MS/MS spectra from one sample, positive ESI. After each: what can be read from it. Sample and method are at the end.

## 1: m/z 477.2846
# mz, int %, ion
81.070, 4.4, C6H9+
85.029, 25.2, C4H5O2+
97.029, 6.2, C5H5O2+
107.086, 5.3, C8H11+
127.039, 8.2, C6H7O3+
145.049, 8.4, C6H9O4+
145.101, 8.0, C11H13+
159.117, 3.6, 
203.143, 4.1, C14H19O+
217.159, 4.5, C15H21O+
253.194, 5.0, C19H25+
279.210, 16.1, C21H27+
297.221, 100.0, C21H29O+
315.231, 22.6, C21H31O2+
Which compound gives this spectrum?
The ion is C27H41O7+. Class: Steroids and steroid derivatives. (p = 1.00). Observed at 5.6 min.

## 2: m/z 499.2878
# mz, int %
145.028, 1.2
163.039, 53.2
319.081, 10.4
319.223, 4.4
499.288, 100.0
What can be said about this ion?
No confident match or formula. Observed at 5.8 min.

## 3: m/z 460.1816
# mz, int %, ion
85.029, 37.9, C4H5O2+
87.008, 5.1, C3H3O3+
97.029, 11.6, C5H5O2+
99.044, 5.9, C5H7O2+
105.019, 24.4, C3H5O4+
108.045, 6.8, 
109.029, 16.0, C6H5O2+
127.039, 48.7, C6H7O3+
145.049, 27.7, C6H9O4+
159.029, 15.2, C6H7O5+
163.075, 12.2, C10H11O2+
195.101, 100.0, C11H15O3+
231.050, 13.0, C9H11O7+
248.076, 6.1, C9H14NO7+
Best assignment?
Ion C20H30NO11+, likely [M+NH4]+ of C20H26O11; structure open. (p = 0.99). Observed at 5.4 min.
Chance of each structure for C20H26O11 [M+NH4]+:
  C=CCc1cc(OC)c(OC2OC(COC(=O)CC(=O)O)C(O)C(O)C2O)c(OC)c1 (in silico), p=11%
  other, p=89%

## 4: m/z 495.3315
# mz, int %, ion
81.070, 6.6, C6H9+
109.101, 6.3, C8H13+
135.117, 4.5, C10H15+
149.132, 4.9, C11H17+
195.066, 6.3, C10H11O4+
223.096, 6.4, C12H15O4+
237.112, 11.1, C13H17O4+
249.112, 12.2, C14H17O4+
317.174, 5.3, 
335.363, 4.9, 
441.298, 7.4, 
459.310, 50.9, C28H43O5+ loss of 2 H2O
477.321, 100.0, C28H45O6+ loss of H2O
495.329, 47.9, precursor
Which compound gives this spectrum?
Best ion formula, uncertain: C28H47O7+. (p = 0.68). Observed at 5.6 min.

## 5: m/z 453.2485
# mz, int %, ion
95.086, 19.8, C7H11+
121.101, 15.3, C9H13+
135.080, 91.8, C9H11O+
137.096, 26.0, C9H13O+
161.096, 13.9, C11H13O+
165.091, 76.8, C10H13O2+
173.132, 15.1, C13H17+
215.143, 23.1, C15H19O+
233.153, 14.6, C15H21O2+
243.174, 12.8, C17H23O+
255.174, 13.5, C18H23O+
261.184, 15.0, C17H25O2+
273.185, 48.1, C18H25O2+
291.195, 100.0, C18H27O3+
Annotation?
Ion C24H37O8+, likely [M+H]+ of C24H36O8; structure open. (p = 0.91). Observed at 5.4 min.

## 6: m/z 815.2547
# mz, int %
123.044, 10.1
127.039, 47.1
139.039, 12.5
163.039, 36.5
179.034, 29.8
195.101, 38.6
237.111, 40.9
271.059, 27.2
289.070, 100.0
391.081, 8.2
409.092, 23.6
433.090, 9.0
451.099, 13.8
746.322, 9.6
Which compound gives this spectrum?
No confident match or formula. Observed at 5.4 min.

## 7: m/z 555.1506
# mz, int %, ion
121.065, 11.2, C8H9O+
122.068, 4.5, 
139.040, 3.8, 
163.038, 22.7, C9H7O3+
167.070, 4.8, C9H11O3+
195.101, 15.7, C11H15O3+
237.112, 7.5, C13H17O4+
242.753, 4.2, 
245.131, 4.0, 
282.210, 4.2, 
319.045, 100.0, C15H11O8+
375.251, 10.1, 
495.336, 3.9, 
511.173, 3.8, 
Annotation?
Ion C28H27O12+, likely [M+H]+ of C28H26O12; structure open. Class: Diarylheptanoids. (p = 0.94). Observed at 5.5 min.

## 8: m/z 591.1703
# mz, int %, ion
85.029, 5.6, C4H5O2+
87.008, 4.5, C3H3O3+
97.029, 5.3, C5H5O2+
105.018, 27.1, C3H5O4+
109.029, 8.7, C6H5O2+
127.039, 14.8, C6H7O3+
145.049, 5.2, 
163.038, 21.2, C9H7O3+
181.049, 5.2, C9H9O4+
215.092, 5.0, C10H15O5+
283.059, 5.9, 
287.055, 100.0, C15H11O6+
325.071, 10.1, C18H13O6+
329.066, 5.0, C17H13O7+
Identity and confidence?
Ion C28H31O14+, likely [M+H]+ of C28H30O14; structure open. Class: Flavonoids. (p = 0.96). Observed at 6.3 min.
Chance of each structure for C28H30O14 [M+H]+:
  CCCCOC(=O)CC(=O)OCC1OC(Oc2c(-c3ccc(O)cc3)oc3cc(O)cc(O)c3c2=O)C(O)C(O)C1O (in silico), p=15%
  other, p=85%

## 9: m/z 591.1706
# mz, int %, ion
81.034, 3.0, 
85.029, 2.4, 
87.008, 6.3, C3H3O3+
97.029, 5.3, C5H5O2+
105.019, 24.9, C3H5O4+
109.029, 11.5, C6H5O2+
127.039, 11.3, C6H7O3+
145.049, 4.8, C6H9O4+
161.081, 4.1, C7H13O4+
163.039, 3.8, 
215.091, 8.0, C10H15O5+
287.055, 100.0, C15H11O6+
329.065, 2.0, 
What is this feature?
The ion is C28H31O14+. (p = 0.99). Observed at 6.3 min.

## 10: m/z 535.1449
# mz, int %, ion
57.034, 2.5, 
58.962, 2.6, 
62.915, 2.6, 
69.034, 8.3, C4H5O+
99.044, 4.1, C5H7O2+
109.029, 3.4, 
127.039, 10.9, C6H7O3+
163.038, 6.7, C9H7O3+
234.797, 3.1, 
287.054, 12.5, C15H11O6+
319.044, 100.0, C15H11O8+
Annotation?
The ion is C25H27O13+. Class: Flavonoids. (p = 0.97). Observed at 5.9 min.

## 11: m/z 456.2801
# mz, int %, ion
73.029, 14.9, C3H5O2+
85.029, 29.2, C4H5O2+
97.029, 22.1, C5H5O2+
115.039, 11.3, C5H7O3+
127.039, 13.0, C6H7O3+
133.050, 23.8, C5H9O4+
145.049, 39.5, C6H9O4+
163.039, 100.0, C9H7O3+
163.059, 13.1, 
241.070, 4.4, C11H13O6+
249.133, 10.2, C11H21O6+
259.082, 6.5, 
281.833, 3.1, 
292.125, 3.5, 
What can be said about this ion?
Ion C20H42NO10+, likely [M+NH4]+ of C20H38O10; structure open. (p = 0.98). Observed at 5.9 min.
Chance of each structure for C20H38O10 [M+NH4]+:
  CCCCCCCCCOC1OC(COC2OCC(O)C(O)C2O)C(O)C(O)C1O (in silico), p=18%
  other, p=82%

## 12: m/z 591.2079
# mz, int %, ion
57.071, 2.0, 
123.044, 2.0, 
135.044, 28.2, C8H7O2+
137.059, 2.9, 
139.039, 7.0, C7H7O3+
163.039, 100.0, C9H7O3+
181.049, 25.7, C9H9O4+
187.039, 2.4, 
195.101, 10.3, C11H15O3+
237.112, 35.8, C13H17O4+
297.076, 21.1, C17H13O5+
325.070, 3.9, 
399.143, 11.4, C22H23O7+
Best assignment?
Best ion formula, uncertain: C29H35O13+. (p = 0.78). Observed at 6.1 min.

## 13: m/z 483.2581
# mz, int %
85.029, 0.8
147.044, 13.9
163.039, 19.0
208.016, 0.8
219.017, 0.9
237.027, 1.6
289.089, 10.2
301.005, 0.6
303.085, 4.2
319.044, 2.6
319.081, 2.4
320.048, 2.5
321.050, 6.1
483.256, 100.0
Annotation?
No confident match or formula. Observed at 6.1 min.

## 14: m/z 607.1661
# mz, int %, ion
81.034, 2.9, 
87.008, 6.4, C3H3O3+
97.029, 6.7, C5H5O2+
105.018, 24.8, C3H5O4+
109.029, 13.1, C6H5O2+
127.039, 12.2, C6H7O3+
145.050, 7.2, C6H9O4+
148.837, 2.4, 
161.081, 3.2, 
165.916, 2.6, 
215.092, 8.0, C10H15O5+
287.112, 3.2, 
303.050, 100.0, C15H11O7+
448.967, 2.7, 
Annotation?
The ion is C28H31O15+. (p = 0.99). Observed at 6.0 min.

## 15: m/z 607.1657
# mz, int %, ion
69.034, 2.0, 
81.034, 2.8, 
85.029, 3.5, 
87.008, 7.2, C3H3O3+
97.029, 6.1, C5H5O2+
105.019, 27.2, C3H5O4+
109.029, 10.4, C6H5O2+
127.039, 15.2, C6H7O3+
145.049, 5.4, C6H9O4+
161.081, 4.6, C7H13O4+
215.091, 6.9, C10H15O5+
303.050, 100.0, C15H11O7+
345.061, 2.2, 
What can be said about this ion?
The ion is C28H31O15+. (p = 0.99). Observed at 6.0 min.

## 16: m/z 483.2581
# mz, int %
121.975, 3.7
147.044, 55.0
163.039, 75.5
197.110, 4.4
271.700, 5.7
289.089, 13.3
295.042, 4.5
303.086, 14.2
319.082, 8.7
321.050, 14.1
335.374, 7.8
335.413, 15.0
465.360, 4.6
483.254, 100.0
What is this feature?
No annotation. Observed at 6.1 min.

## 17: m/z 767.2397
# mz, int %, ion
69.034, 2.4, 
83.050, 14.0, C5H7O+
105.019, 4.7, C3H5O4+
111.044, 14.3, C6H7O2+
129.055, 6.0, C6H9O3+
317.065, 100.0, C16H13O7+
Which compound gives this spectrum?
The ion is C35H43O19+. Class: Flavonoids. (p = 0.96). Observed at 6.0 min.

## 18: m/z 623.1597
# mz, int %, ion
81.034, 2.5, 
85.029, 5.1, C4H5O2+
87.008, 8.6, C3H3O3+
97.029, 5.1, C5H5O2+
105.019, 27.7, C3H5O4+
109.029, 10.8, C6H5O2+
127.039, 14.5, C6H7O3+
145.049, 7.9, C6H9O4+
159.030, 2.7, 
161.081, 5.7, C7H13O4+
215.092, 5.3, C10H15O5+
269.101, 2.6, 
319.045, 100.0, C15H11O8+
461.329, 6.5, 
Annotation?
Ion C28H31O16+, likely [M+H]+ of C28H30O16; structure open. (p = 0.98). Observed at 5.6 min.

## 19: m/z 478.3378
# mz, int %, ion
60.045, 26.1, C2H6NO+
85.029, 4.2, C4H5O2+
206.101, 3.4, 
224.114, 4.3, C8H18NO6+
262.253, 2.1, 
280.263, 10.8, 
298.274, 14.3, C18H36NO2+
316.284, 100.0, C18H38NO3+
358.294, 5.3, C20H40NO4+
460.326, 4.5, C24H46NO7+ loss of H2O
478.337, 42.8, precursor
What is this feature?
The ion is C24H48NO8+. Class: Sphingolipids. (p = 0.96). Observed at 6.4 min.

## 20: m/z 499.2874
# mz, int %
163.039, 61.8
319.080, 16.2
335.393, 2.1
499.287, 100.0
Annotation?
Unknown. Observed at 5.8 min.

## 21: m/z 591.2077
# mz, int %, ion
135.044, 19.3, C8H7O2+
137.060, 3.7, 
139.039, 5.8, C7H7O3+
163.039, 100.0, C9H7O3+
181.049, 19.3, C9H9O4+
195.101, 7.3, C11H15O3+
237.112, 23.1, C13H17O4+
297.075, 10.8, C17H13O5+
325.071, 2.1, 
399.143, 8.7, C22H23O7+
What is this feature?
Best ion formula, uncertain: C29H35O13+. (p = 0.78). Observed at 6.1 min.

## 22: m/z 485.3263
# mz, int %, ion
95.086, 23.6, C7H11+
161.132, 27.6, C12H17+
175.148, 34.8, C13H19+
185.133, 23.0, C14H17+
187.148, 76.4, C14H19+
189.164, 30.8, C14H21+
199.148, 25.1, C15H19+
201.164, 33.7, C15H21+
205.158, 36.5, C14H21O+
221.153, 29.0, 
233.153, 32.1, C15H21O2+
247.169, 28.5, 
421.310, 100.0, C29H41O2+ loss of CH2O2 + H2O
439.320, 46.5, 
Annotation?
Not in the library, but it fragments like a known compound (C=C(C)C1CCC2(C(=O)O)CCC3(C)C(CCC4C5(C)CCC(=O)C(C)(C)C5C(O)CC43C)C12) offset by +13.9793 = +O -H2. Likely C30H44O5, observed as [M+H]+. The scaffold is a hypothesis. Observed at 5.4 min.

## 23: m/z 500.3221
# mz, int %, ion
82.924, 5.7, 
85.029, 9.2, C4H5O2+
109.102, 13.1, C8H13+
133.101, 10.0, C10H13+
159.115, 5.7, 
164.042, 6.4, 
177.128, 6.7, C12H17O+
195.137, 7.0, C12H19O2+
243.208, 6.8, 
267.210, 8.0, C20H27+
285.221, 24.8, 
303.231, 100.0, C20H31O2+
478.504, 6.4, 
Which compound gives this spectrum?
Ion C26H46NO8+, likely [M+NH4]+ of C26H42O8; structure open. (p = 0.95). Observed at 6.3 min.

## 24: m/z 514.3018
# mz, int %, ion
85.029, 5.6, C4H5O2+
239.180, 23.2, C18H23+
253.159, 14.9, C18H21O+
253.194, 8.0, C19H25+
257.190, 35.7, C18H25O+
269.189, 38.2, C19H25O+
271.206, 6.6, C19H27O+
281.190, 88.8, C20H25O+
287.200, 8.4, C19H27O2+
289.215, 6.3, C19H29O2+
299.201, 73.4, 
317.211, 100.0, C20H29O3+
335.222, 48.2, C20H31O4+
352.216, 7.5, 
What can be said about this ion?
Ion C26H44NO9+, likely [M+NH4]+ of C26H40O9; structure open. (p = 0.95). Observed at 5.5 min.

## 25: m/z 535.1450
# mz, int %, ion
79.913, 4.2, 
83.049, 7.0, C5H7O+
135.045, 5.3, C8H7O2+
163.039, 6.6, C9H7O3+
186.025, 5.1, 
242.193, 5.0, 
287.054, 11.2, C15H11O6+
319.045, 100.0, C15H11O8+
Best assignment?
The ion is C25H27O13+. (p = 0.97). Observed at 6.1 min.

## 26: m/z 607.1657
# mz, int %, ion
81.034, 2.5, 
85.029, 3.3, 
87.008, 7.3, C3H3O3+
97.029, 6.2, C5H5O2+
105.018, 27.1, C3H5O4+
109.029, 11.0, C6H5O2+
127.039, 13.5, C6H7O3+
145.049, 5.2, C6H9O4+
161.081, 3.9, 
215.091, 6.5, C10H15O5+
303.050, 100.0, C15H11O7+
Best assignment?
The ion is C28H31O15+. Class: Flavonoids. (p = 0.99). Observed at 5.9 min.

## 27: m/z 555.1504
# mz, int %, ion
121.065, 13.0, C8H9O+
122.068, 5.3, 
123.044, 2.5, 
139.039, 3.1, 
163.039, 3.5, 
195.101, 12.7, C11H15O3+
237.112, 5.5, C13H17O4+
319.045, 100.0, C15H11O8+
329.029, 3.5, 
What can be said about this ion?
Ion C28H27O12+, likely [M+H]+ of C28H26O12; structure open. (p = 0.96). Observed at 5.5 min.

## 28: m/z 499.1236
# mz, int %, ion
163.039, 100.0, C9H7O3+
319.081, 25.1, C16H15O7+
319.223, 2.4, 
499.130, 9.8, precursor
What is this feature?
Isochlorogenic acid A, O=C(C=Cc1ccc(O)c(O)c1)OC1CC(O)(C(=O)O)CC(OC(=O)C=Cc2ccc(O)c(O)c2)C1O or a close isomer (C25H24O12, [M+H-H2O]+). Class: Organooxygen compounds. (p = 0.93). Observed at 5.7 min.
Chance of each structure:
  Isochlorogenic acid A, O=C(C=Cc1ccc(O)c(O)c1)OC1CC(O)(C(=O)O)CC(OC(=O)C=Cc2ccc(O)c(O)c2)C1O as [M+H-H2O]+, p=32%
  3,4-di-O-caffeoylquinic acid, O=C(C=Cc1ccc(O)c(O)c1)OC1CC(O)(C(=O)O)CC(O)C1OC(=O)C=Cc1ccc(O)c(O)c1 as [M+H-H2O]+, p=6%
  Cynarin, O=C(C=Cc1ccc(O)c(O)c1)OC1CC(OC(=O)C=Cc2ccc(O)c(O)c2)(C(=O)O)CC(O)C1O as [M+H-H2O]+, p=6%
  3,4-Dicaffeoyl-1,5-quinolactone, O=C(C=Cc1ccc(O)c(O)c1)OC1CC2(O)CC(OC2=O)C1OC(=O)C=Cc1ccc(O)c(O)c1 as [M+H]+, p=5%
  other, p=51%

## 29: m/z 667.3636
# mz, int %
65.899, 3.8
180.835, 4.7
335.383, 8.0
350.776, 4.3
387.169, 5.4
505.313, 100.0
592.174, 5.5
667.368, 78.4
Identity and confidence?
No annotation. Observed at 5.6 min.

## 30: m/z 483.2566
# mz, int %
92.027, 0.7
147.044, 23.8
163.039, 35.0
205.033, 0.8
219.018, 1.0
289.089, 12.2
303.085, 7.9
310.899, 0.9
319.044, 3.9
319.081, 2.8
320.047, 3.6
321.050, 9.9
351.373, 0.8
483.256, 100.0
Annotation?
Unknown. Observed at 6.1 min.

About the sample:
Species: Vaccinium angustifolium
Instrument: Orbitrap Fusion
Study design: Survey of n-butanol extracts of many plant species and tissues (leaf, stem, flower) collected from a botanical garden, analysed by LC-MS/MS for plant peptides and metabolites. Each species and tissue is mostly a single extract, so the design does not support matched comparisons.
Material: leaf
Setting: botanical garden, adult live plants
Study: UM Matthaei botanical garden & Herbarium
